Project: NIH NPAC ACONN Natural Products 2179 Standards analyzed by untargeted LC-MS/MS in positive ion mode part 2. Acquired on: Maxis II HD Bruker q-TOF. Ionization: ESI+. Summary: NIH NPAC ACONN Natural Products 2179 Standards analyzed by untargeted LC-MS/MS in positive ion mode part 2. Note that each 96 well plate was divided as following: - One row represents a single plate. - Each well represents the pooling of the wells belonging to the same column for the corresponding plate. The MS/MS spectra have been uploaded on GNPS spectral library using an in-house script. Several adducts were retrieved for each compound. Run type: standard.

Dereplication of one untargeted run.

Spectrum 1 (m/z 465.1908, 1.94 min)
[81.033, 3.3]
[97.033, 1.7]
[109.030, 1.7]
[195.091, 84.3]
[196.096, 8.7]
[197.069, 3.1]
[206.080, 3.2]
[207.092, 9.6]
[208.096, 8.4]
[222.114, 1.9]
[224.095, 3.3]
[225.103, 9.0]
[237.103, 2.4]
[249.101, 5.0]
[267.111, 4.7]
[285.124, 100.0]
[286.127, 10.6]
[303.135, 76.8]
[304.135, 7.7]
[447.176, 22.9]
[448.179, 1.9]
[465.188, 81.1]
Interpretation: Likely formula C22H28N2O9 ([M+H]+, ion C22H29N2O9+). Class: Harmala alkaloids.

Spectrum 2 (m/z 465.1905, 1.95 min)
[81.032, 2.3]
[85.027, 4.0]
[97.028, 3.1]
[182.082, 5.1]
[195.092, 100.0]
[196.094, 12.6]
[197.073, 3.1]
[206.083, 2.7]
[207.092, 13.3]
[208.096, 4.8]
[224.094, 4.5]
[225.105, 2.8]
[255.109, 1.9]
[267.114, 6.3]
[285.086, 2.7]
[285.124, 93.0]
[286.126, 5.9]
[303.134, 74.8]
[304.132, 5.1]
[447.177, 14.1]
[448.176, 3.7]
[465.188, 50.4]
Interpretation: Likely formula C22H28N2O9 ([M+H]+, ion C22H29N2O9+).

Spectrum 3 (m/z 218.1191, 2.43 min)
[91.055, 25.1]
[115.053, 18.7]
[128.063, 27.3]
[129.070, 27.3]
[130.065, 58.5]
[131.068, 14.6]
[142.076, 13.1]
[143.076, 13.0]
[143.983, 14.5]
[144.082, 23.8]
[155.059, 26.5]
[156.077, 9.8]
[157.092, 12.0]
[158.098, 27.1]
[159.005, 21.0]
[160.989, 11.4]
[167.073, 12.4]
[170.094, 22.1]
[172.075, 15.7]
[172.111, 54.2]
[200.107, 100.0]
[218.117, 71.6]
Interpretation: Ion formula C13H16NO2+; adduct and structure open.

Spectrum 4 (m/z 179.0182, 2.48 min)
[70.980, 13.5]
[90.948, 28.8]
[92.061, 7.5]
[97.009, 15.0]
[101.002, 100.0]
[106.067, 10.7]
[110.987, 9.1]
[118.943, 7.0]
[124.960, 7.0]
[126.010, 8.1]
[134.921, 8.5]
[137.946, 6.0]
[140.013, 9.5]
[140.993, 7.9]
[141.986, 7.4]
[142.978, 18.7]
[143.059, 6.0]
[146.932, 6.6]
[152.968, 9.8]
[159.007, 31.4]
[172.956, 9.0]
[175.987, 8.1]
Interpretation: Ion formula C4H12NaO2S2+; adduct and structure open. This ion alone may not settle the call.

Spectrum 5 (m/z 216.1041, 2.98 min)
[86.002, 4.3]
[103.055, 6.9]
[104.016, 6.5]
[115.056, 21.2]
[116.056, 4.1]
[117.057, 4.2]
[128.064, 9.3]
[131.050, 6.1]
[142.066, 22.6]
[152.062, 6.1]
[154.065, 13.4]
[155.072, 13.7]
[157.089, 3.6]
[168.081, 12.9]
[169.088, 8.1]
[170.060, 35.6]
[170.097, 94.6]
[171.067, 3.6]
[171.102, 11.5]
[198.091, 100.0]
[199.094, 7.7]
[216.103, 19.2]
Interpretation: Likely formula C13H13NO2 ([M+H]+, ion C13H14NO2+).

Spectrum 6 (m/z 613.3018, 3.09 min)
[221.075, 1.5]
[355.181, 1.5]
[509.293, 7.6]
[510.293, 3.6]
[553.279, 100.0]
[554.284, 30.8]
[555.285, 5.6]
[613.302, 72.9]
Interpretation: CC(=O)OC(C)(C)C=CC(=O)C(C)(O)C1C(O)CC2(C)C3CC=C(C(C)(C)C(=O)O)C(CC(=O)O)C3(C)C(=O)CC12C; C32H46O10, [M+Na]+. No standard was run.
Structure candidates for C32H46O10 [M+Na]+, most likely first: CC(=O)OC(C)(C)C=CC(=O)C(C)(O)C1C(O)CC2(C)C3CC=C(C(C)(C)C(=O)O)C(CC(=O)O)C3(C)C(=O)CC12C, p=1.00 | none of these, p=0.00
